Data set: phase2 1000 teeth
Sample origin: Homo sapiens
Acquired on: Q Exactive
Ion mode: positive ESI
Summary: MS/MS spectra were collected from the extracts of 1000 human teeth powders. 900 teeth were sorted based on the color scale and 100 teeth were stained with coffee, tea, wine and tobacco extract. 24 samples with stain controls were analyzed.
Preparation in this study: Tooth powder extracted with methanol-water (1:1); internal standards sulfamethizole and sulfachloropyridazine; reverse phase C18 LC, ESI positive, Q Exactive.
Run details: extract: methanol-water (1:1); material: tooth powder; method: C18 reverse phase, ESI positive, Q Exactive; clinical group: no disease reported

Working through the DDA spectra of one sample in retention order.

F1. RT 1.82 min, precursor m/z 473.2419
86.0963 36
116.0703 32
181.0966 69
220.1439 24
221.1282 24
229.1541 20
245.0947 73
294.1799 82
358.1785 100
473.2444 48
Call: Likely formula C21H36N4O6S ([M+H]+, ion C21H37N4O6S+).
Annotated peaks: 473.2444 C21H37N4O6S+ precursor; 358.1785 C16H28N3O4S+; 294.1799 C15H24N3O3+; 229.1541 C11H21N2O3+; 221.1282 C12H17N2O2+; 220.1439 C12H18N3O+; 181.0966 C9H13N2O2+; 116.0703 C5H10NO2+; 86.0963 C5H12N+
Chance of each structure for C21H36N4O6S [M+H]+: CC(C)CC(NC(=O)C1CCCN1C(=O)C(N)CCS(C)=O)C(=O)N1CCCC1C(=O)O (in silico) 0.15; CCC(C)C(NC(=O)C1CCCN1C(=O)C(N)CCS(C)=O)C(=O)N1CCCC1C(=O)O (in silico) 0.05; other 0.80

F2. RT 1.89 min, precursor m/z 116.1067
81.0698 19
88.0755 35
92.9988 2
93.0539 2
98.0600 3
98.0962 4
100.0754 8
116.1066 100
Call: Composition C6H14NO+; not identified further.
Annotated peaks: 116.1066 C6H14NO+ precursor; 100.0754 C5H10NO+ (loss of CH4); 98.0962 C6H12N+ (loss of H2O); 88.0755 C4H10NO+ (loss of C2H4); 81.0698 C6H9+ (loss of H2O + NH3)

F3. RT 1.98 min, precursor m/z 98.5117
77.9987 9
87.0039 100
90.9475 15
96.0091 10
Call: Unknown.

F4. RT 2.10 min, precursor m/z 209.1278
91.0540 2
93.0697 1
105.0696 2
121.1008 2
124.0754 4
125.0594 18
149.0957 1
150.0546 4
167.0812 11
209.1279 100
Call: Composition C11H17N2O2+; not identified further.
Annotated peaks: 209.1279 C11H17N2O2+ precursor; 167.0812 C8H11N2O2+ (loss of C3H6); 150.0546 C8H8NO2+ (loss of C3H9N); 149.0957 C10H13O+ (loss of CH4N2O); 125.0594 C7H9O2+ (loss of C4H8N2); 124.0754 C7H10NO+ (loss of C4H7NO); 121.1008 C9H13+ (loss of C2H4N2O2); 105.0696 C8H9+; 93.0697 C7H9+; 91.0540 C7H7+

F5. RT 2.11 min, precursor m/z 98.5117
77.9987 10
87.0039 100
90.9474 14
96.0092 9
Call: No confident match or formula.

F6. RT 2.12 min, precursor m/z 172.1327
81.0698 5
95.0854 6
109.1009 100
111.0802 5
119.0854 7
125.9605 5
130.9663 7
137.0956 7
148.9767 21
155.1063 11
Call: Likely formula C9H14O2 ([M+NH4]+, ion C9H18NO2+).
Annotated peaks: 155.1063 C9H15O2+ (loss of NH3); 137.0956 C9H13O+ (loss of H2O + NH3); 119.0854 C9H11+ (loss of 2 H2O + NH3); 111.0802 C7H11O+ (loss of C2H7NO); 109.1009 C8H13+ (loss of CH5NO2); 95.0854 C7H11+ (loss of C2H7NO2); 81.0698 C6H9+ (loss of C3H9NO2)

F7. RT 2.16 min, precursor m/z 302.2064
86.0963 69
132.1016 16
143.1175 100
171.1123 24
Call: Likely formula C14H27N3O4 ([M+H]+, ion C14H28N3O4+).
Annotated peaks: 171.1123 C8H15N2O2+; 143.1175 C7H15N2O+; 132.1016 C6H14NO2+; 86.0963 C5H12N+
Chance of each structure for C14H27N3O4 [M+H]+: Gly-Ile-Ile, CCC(C)C(NC(=O)C(NC(=O)CN)C(C)CC)C(=O)O 0.17; Gly-Leu-Ile, CCC(C)C(NC(=O)C(CC(C)C)NC(=O)CN)C(=O)O 0.05; Gly-Ile-Leu, CCC(C)C(NC(=O)CN)C(=O)NC(CC(C)C)C(=O)O 0.04; other 0.74

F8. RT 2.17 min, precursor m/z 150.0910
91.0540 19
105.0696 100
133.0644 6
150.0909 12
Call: Composition C9H12NO+; not identified further.
Annotated peaks: 150.0909 C9H12NO+ precursor; 133.0644 C9H9O+ (loss of NH3); 105.0696 C8H9+ (loss of CH3NO); 91.0540 C7H7+ (loss of C2H5NO)

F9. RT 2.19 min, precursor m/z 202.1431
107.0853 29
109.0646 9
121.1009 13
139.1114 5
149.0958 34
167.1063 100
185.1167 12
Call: Likely formula C10H16O3 ([M+NH4]+, ion C10H20NO3+). Likely class: Lactones.
Annotated peaks: 185.1167 C10H17O3+ (loss of NH3); 167.1063 C10H15O2+ (loss of H2O + NH3); 149.0958 C10H13O+ (loss of 2 H2O + NH3); 139.1114 C9H15O+ (loss of CH5NO2); 121.1009 C9H13+ (loss of CH7NO3); 109.0646 C7H9O+ (loss of C3H11NO2); 107.0853 C8H11+ (loss of C2H9NO3)
Chance of each structure for C10H16O3 [M+NH4]+: CC(=O)CCCCC1CCC(=O)O1 (in silico) 0.17; CC(=O)CCC1CC(=O)OC1(C)C 0.03; 6,6-dimethyl-5-(2-oxopropyl)oxan-2-one, CC(=O)CC1CCC(=O)OC1(C)C 0.03; other 0.77

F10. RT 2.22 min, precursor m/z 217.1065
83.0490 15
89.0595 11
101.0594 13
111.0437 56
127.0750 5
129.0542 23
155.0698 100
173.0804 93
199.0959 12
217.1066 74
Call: Composition C10H17O5+; not identified further.
Annotated peaks: 217.1066 C10H17O5+ precursor; 199.0959 C10H15O4+ (loss of H2O); 173.0804 C8H13O4+ (loss of C2H4O); 155.0698 C8H11O3+ (loss of C2H6O2); 129.0542 C6H9O3+ (loss of C4H8O2); 127.0750 C7H11O2+ (loss of C3H6O3); 111.0437 C6H7O2+; 101.0594 C5H9O2+; 89.0595 C4H9O2+; 83.0490 C5H7O+

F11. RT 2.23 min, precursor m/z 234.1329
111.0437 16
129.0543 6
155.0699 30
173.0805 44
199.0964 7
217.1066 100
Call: Composition C10H20NO5+; not identified further.
Annotated peaks: 217.1066 C10H17O5+ (loss of NH3); 199.0964 C10H15O4+ (loss of H2O + NH3); 173.0805 C8H13O4+ (loss of C2H7NO); 155.0699 C8H11O3+ (loss of C2H9NO2); 129.0543 C6H9O3+; 111.0437 C6H7O2+

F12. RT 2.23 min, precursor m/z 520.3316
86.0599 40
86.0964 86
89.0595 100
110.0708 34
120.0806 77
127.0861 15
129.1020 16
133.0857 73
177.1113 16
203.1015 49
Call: Composition C22H50NO12+; not identified further.
Annotated peaks: 177.1113 C8H17O4+; 133.0857 C6H13O3+; 89.0595 C4H9O2+

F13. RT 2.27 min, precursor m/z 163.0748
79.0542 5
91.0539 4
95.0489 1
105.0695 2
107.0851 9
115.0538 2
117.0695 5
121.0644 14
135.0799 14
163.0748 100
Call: Composition C10H11O2+; not identified further.
Annotated peaks: 163.0748 C10H11O2+ precursor; 135.0799 C9H11O+ (loss of CO); 121.0644 C8H9O+ (loss of C2H2O); 117.0695 C9H9+ (loss of CH2O2); 115.0538 C9H7+ (loss of CH4O2); 107.0851 C8H11+ (loss of C2O2); 105.0695 C8H9+ (loss of C2H2O2); 95.0489 C6H7O+ (loss of C4H4O); 91.0539 C7H7+ (loss of C3H4O2); 79.0542 C6H7+ (loss of C4H4O2)

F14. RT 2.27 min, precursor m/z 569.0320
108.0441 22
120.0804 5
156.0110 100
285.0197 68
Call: Composition C20H19Cl2N8O4S2+; not identified further.
Annotated peaks: 120.0804 C8H10N+; 108.0441 C6H6NO+

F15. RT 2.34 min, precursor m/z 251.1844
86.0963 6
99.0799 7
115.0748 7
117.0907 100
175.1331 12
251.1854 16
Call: Likely formula C12H26O5 ([M+H]+, ion C12H27O5+).
Annotated peaks: 251.1854 C12H27O5+ precursor; 175.1331 C9H19O3+ (loss of C3H8O2); 117.0907 C6H13O2+; 115.0748 C6H11O2+; 99.0799 C6H11O+
Chance of each structure for C12H26O5 [M+H]+: CC(O)COCC(C)OC(C)COCC(C)O 0.29; Tetrapropylene glycol, CC(O)COC(C)COC(C)COC(C)CO 0.18; CC(O)COC(C)COCC(C)OCC(C)O 0.17; 1-[2-[2-(2-hydroxypropoxy)propoxy]propoxy]propan-2-ol, CC(O)COCC(C)OCC(C)OCC(C)O 0.09; 3-[3-[3-(3-hydroxypropoxy)propoxy]propoxy]propan-1-ol, OCCCOCCCOCCCOCCCO 0.09; other 0.18

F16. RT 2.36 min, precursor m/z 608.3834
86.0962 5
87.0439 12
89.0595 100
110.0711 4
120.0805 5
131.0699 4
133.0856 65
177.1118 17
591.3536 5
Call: Composition C26H58NO14+; not identified further. Likely class: Organooxygen compounds.
Annotated peaks: 177.1118 C8H17O4+; 133.0856 C6H13O3+; 131.0699 C6H11O3+; 89.0595 C4H9O2+; 87.0439 C4H7O2+

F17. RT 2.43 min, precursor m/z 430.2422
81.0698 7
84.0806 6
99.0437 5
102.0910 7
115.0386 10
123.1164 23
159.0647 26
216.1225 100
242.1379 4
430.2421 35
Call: Composition C21H36NO8+; not identified further.
Annotated peaks: 430.2421 C21H36NO8+ precursor; 242.1379 C12H20NO4+; 216.1225 C10H18NO4+; 159.0647 C7H11O4+; 123.1164 C9H15+; 115.0386 C5H7O3+; 102.0910 C5H12NO+; 99.0437 C5H7O2+; 84.0806 C5H10N+; 81.0698 C6H9+

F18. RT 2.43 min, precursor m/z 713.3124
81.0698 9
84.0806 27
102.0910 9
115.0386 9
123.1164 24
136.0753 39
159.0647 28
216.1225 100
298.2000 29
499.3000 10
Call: Likely formula C34H44N6O11 ([M+H]+, ion C34H45N6O11+).
Annotated peaks: 298.2000 C16H28NO4+; 216.1225 C10H18NO4+; 159.0647 C7H11O4+; 136.0753 C8H10NO+; 123.1164 C9H15+; 115.0386 C5H7O3+; 102.0910 C5H12NO+; 84.0806 C5H10N+; 81.0698 C6H9+
Chance of each structure for C34H44N6O11 [M+H]+: CC(C)CC(NC(=O)C1CCC(=O)N1)C(=O)NC(CO)C(=O)NC(Cc1ccc(O)cc1)C(=O)NCC(=O)NC(Cc1ccc(O)cc1)C(=O)O (in silico) 0.14; CCC(C)C(NC(=O)C1CCC(=O)N1)C(=O)NC(CO)C(=O)NC(Cc1ccc(O)cc1)C(=O)NCC(=O)NC(Cc1ccc(O)cc1)C(=O)O (in silico) 0.04; other 0.82

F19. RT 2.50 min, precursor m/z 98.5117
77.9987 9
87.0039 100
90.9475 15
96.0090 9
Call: No confident match or formula.

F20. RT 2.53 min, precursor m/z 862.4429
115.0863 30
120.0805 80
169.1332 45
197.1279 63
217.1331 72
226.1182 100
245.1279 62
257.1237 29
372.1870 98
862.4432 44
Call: Likely formula C43H59N9O10 ([M+H]+, ion C43H60N9O10+).
Annotated peaks: 862.4432 C43H60N9O10+ precursor; 257.1237 C10H17N4O4+; 245.1279 C14H17N2O2+; 226.1182 C10H16N3O3+; 217.1331 C13H17N2O+; 197.1279 C10H17N2O2+; 169.1332 C9H17N2O+; 120.0805 C8H10N+; 115.0863 C5H11N2O+
Chance of each structure for C43H59N9O10 [M+H]+: CC(C)C(N)C(=O)N1CCCC1C(=O)NC(Cc1ccccc1)C(=O)NC(Cc1ccccc1)C(=O)N1CCCC1C(=O)NC(CCC(N)=O)C(=O)NC(CCC(N)=O)C(=O)O (in silico) 0.21; other 0.79

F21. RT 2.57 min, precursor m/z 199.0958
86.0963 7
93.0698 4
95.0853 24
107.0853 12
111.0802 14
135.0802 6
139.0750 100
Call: Composition C10H15O4+; not identified further.
Annotated peaks: 139.0750 C8H11O2+ (loss of C2H4O2); 135.0802 C9H11O+ (loss of CH2O2 + H2O); 111.0802 C7H11O+ (loss of C3H4O3); 107.0853 C8H11+ (loss of C2H4O4); 95.0853 C7H11+; 93.0698 C7H9+

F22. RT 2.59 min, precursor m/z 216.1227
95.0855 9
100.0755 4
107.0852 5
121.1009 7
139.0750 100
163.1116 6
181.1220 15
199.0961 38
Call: Likely formula C10H14O4 ([M+NH4]+, ion C10H18NO4+).
Annotated peaks: 199.0961 C10H15O4+ (loss of NH3); 139.0750 C8H11O2+ (loss of C2H7NO2); 121.1009 C9H13+ (loss of CH5NO4); 107.0852 C8H11+; 95.0855 C7H11+

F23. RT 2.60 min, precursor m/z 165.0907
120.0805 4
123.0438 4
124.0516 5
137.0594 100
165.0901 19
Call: Composition C10H13O2+; not identified further. Possibly formed in the source.
Annotated peaks: 165.0901 C10H13O2+ precursor; 137.0594 C8H9O2+ (loss of C2H4); 123.0438 C7H7O2+ (loss of C3H6)

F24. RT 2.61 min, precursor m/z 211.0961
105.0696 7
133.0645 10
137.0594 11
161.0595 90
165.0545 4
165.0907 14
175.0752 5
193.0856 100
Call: Likely formula C11H14O4 ([M+H]+, ion C11H15O4+).
Annotated peaks: 193.0856 C11H13O3+ (loss of H2O); 175.0752 C11H11O2+ (loss of 2 H2O); 165.0907 C10H13O2+ (loss of CH2O2); 165.0545 C9H9O3+ (loss of C2H6O); 161.0595 C10H9O2+ (loss of CH6O2); 137.0594 C8H9O2+ (loss of C3H6O2); 133.0645 C9H9O+ (loss of C2H6O3); 105.0696 C8H9+
Chance of each structure for C11H14O4 [M+H]+: Methylxanthoxylin, COc1cc(OC)c(C(C)=O)c(O)c1C 0.15; Bancroftinone, COc1cc(O)c(C(C)=O)c(OC)c1C 0.11; Dehydromadisone, CCc1c(O)cc(OC)c(C(C)=O)c1O 0.05; other 0.69

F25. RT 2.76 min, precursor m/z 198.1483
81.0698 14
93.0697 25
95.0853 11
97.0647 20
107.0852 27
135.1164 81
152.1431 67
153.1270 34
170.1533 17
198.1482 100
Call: Composition C11H20NO2+; not identified further.
Annotated peaks: 198.1482 C11H20NO2+ precursor; 170.1533 C10H20NO+ (loss of CO); 153.1270 C10H17O+ (loss of CH3NO); 152.1431 C10H18N+ (loss of CH2O2); 135.1164 C10H15+ (loss of CH5NO2); 107.0852 C8H11+ (loss of C3H9NO2); 97.0647 C6H9O+; 95.0853 C7H11+; 93.0697 C7H9+; 81.0698 C6H9+

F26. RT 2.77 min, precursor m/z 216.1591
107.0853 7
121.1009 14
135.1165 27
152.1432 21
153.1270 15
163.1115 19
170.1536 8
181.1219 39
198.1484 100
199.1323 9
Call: Likely formula C11H21NO3 ([M+H]+, ion C11H22NO3+).
Annotated peaks: 199.1323 C11H19O3+ (loss of NH3); 198.1484 C11H20NO2+ (loss of H2O); 181.1219 C11H17O2+ (loss of H2O + NH3); 170.1536 C10H20NO+ (loss of CH2O2); 163.1115 C11H15O+ (loss of 2 H2O + NH3); 153.1270 C10H17O+ (loss of CH5NO2); 152.1432 C10H18N+ (loss of CH2O2 + H2O); 135.1165 C10H15+ (loss of CH7NO3); 121.1009 C9H13+ (loss of C2H9NO3); 107.0853 C8H11+
Chance of each structure for C11H21NO3 [M+H]+: 11-amino-11-oxoundecanoic acid, NC(=O)CCCCCCCCCC(=O)O (in silico) 0.19; 11-amino-2-oxoundecanoic acid, NCCCCCCCCCC(=O)C(=O)O 0.03; other 0.78

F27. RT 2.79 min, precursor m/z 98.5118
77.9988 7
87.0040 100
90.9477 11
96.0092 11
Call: Unassigned.

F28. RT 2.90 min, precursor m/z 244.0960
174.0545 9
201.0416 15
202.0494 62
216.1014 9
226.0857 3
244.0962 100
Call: Composition C14H14NO3+; not identified further.
Annotated peaks: 244.0962 C14H14NO3+ precursor; 226.0857 C14H12NO2+ (loss of H2O); 216.1014 C13H14NO2+ (loss of CO); 202.0494 C11H8NO3+ (loss of C3H6); 201.0416 C11H7NO3+•; 174.0545 C10H8NO2+ (loss of C4H6O)

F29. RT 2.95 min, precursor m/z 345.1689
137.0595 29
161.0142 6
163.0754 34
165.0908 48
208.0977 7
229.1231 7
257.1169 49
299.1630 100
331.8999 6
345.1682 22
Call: Composition C20H25O5+; not identified further.
Annotated peaks: 345.1682 C20H25O5+ precursor; 299.1630 C19H23O3+ (loss of CH2O2); 257.1169 C16H17O3+ (loss of C4H8O2); 165.0908 C10H13O2+; 163.0754 C10H11O2+; 137.0595 C8H9O2+

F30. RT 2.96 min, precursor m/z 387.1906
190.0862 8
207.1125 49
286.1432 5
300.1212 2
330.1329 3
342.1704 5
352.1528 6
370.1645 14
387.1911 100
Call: Likely formula C21H26N2O5 ([M+H]+, ion C21H27N2O5+).
Annotated peaks: 387.1911 C21H27N2O5+ precursor; 370.1645 C21H24NO5+ (loss of NH3); 352.1528 C21H22NO4+ (loss of H2O + NH3); 342.1704 C20H24NO4+ (loss of CH3NO); 330.1329 C18H20NO5+ (loss of C3H7N); 300.1212 C17H18NO4+ (loss of C4H9NO); 286.1432 C17H20NO3+; 207.1125 C11H15N2O2+; 190.0862 C11H12NO2+

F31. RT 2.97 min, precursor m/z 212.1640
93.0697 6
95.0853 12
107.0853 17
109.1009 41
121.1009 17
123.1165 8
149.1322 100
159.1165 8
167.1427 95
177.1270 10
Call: Composition C12H22NO2+; not identified further.
Annotated peaks: 177.1270 C12H17O+ (loss of H2O + NH3); 167.1427 C11H19O+ (loss of CH3NO); 159.1165 C12H15+ (loss of 2 H2O + NH3); 149.1322 C11H17+ (loss of CH5NO2); 123.1165 C9H15+ (loss of C3H7NO2); 121.1009 C9H13+ (loss of C3H9NO2); 109.1009 C8H13+; 107.0853 C8H11+; 95.0853 C7H11+; 93.0697 C7H9+

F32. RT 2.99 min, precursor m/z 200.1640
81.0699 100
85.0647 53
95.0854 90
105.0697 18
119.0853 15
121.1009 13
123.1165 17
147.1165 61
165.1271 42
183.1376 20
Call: Composition C11H22NO2+; not identified further.
Annotated peaks: 183.1376 C11H19O2+ (loss of NH3); 165.1271 C11H17O+ (loss of H2O + NH3); 147.1165 C11H15+ (loss of 2 H2O + NH3); 123.1165 C9H15+ (loss of C2H7NO2); 121.1009 C9H13+ (loss of C2H9NO2); 119.0853 C9H11+ (loss of C2H11NO2); 105.0697 C8H9+ (loss of C3H13NO2); 95.0854 C7H11+; 85.0647 C5H9O+; 81.0699 C6H9+

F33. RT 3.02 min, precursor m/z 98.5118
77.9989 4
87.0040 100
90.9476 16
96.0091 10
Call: Not annotated.

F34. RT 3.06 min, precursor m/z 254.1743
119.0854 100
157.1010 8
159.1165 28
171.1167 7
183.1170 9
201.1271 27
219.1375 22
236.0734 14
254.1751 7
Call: Likely formula C14H20O3 ([M+NH4]+, ion C14H24NO3+).
Annotated peaks: 254.1751 C14H24NO3+ precursor; 219.1375 C14H19O2+ (loss of H2O + NH3); 201.1271 C14H17O+ (loss of 2 H2O + NH3); 183.1170 C14H15+ (loss of H9NO3); 171.1167 C13H15+ (loss of CH9NO3); 159.1165 C12H15+ (loss of C2H9NO3); 157.1010 C12H13+ (loss of C2H11NO3); 119.0854 C9H11+

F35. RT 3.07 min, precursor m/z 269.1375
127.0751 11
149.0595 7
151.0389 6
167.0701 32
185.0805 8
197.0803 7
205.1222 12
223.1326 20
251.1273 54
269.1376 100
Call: Composition C14H21O5+; not identified further.
Annotated peaks: 269.1376 C14H21O5+ precursor; 251.1273 C14H19O4+ (loss of H2O); 223.1326 C13H19O3+ (loss of CH2O2); 205.1222 C13H17O2+ (loss of CH2O2 + H2O); 197.0803 C10H13O4+ (loss of C4H8O); 185.0805 C9H13O4+ (loss of C5H8O); 167.0701 C9H11O3+; 151.0389 C8H7O3+; 149.0595 C9H9O2+; 127.0751 C7H11O2+

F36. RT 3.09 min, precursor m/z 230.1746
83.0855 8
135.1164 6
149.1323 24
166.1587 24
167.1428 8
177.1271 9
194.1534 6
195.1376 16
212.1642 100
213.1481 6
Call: Likely formula C12H23NO3 ([M+H]+, ion C12H24NO3+). Likely class: Fatty Acyls.
Annotated peaks: 213.1481 C12H21O3+ (loss of NH3); 212.1642 C12H22NO2+ (loss of H2O); 195.1376 C12H19O2+ (loss of H2O + NH3); 194.1534 C12H20NO+ (loss of 2 H2O); 177.1271 C12H17O+ (loss of 2 H2O + NH3); 167.1428 C11H19O+ (loss of CH5NO2); 166.1587 C11H20N+ (loss of CH2O2 + H2O); 149.1323 C11H17+ (loss of CH7NO3); 135.1164 C10H15+ (loss of C2H9NO3); 83.0855 C6H11+
Chance of each structure for C12H23NO3 [M+H]+: 12-amino-12-oxododecanoic acid, NC(=O)CCCCCCCCCCC(=O)O (in silico) 0.21; other 0.79

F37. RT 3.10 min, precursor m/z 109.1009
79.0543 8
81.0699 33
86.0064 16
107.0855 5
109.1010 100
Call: Composition C8H13+; not identified further.
Annotated peaks: 109.1010 C8H13+ precursor; 81.0699 C6H9+ (loss of C2H4); 79.0543 C6H7+ (loss of C2H6)
Chance of each structure for C8H14O [M+H-H2O]+: bicyclo[4.2.0]octan-1-ol, OC12CCCCC1CC2 0.07; 1-prop-1-enylcyclopentan-1-ol, CC=CC1(O)CCCC1 0.03; other 0.90

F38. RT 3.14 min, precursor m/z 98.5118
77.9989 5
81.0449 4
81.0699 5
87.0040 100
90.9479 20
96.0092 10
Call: Unassigned.
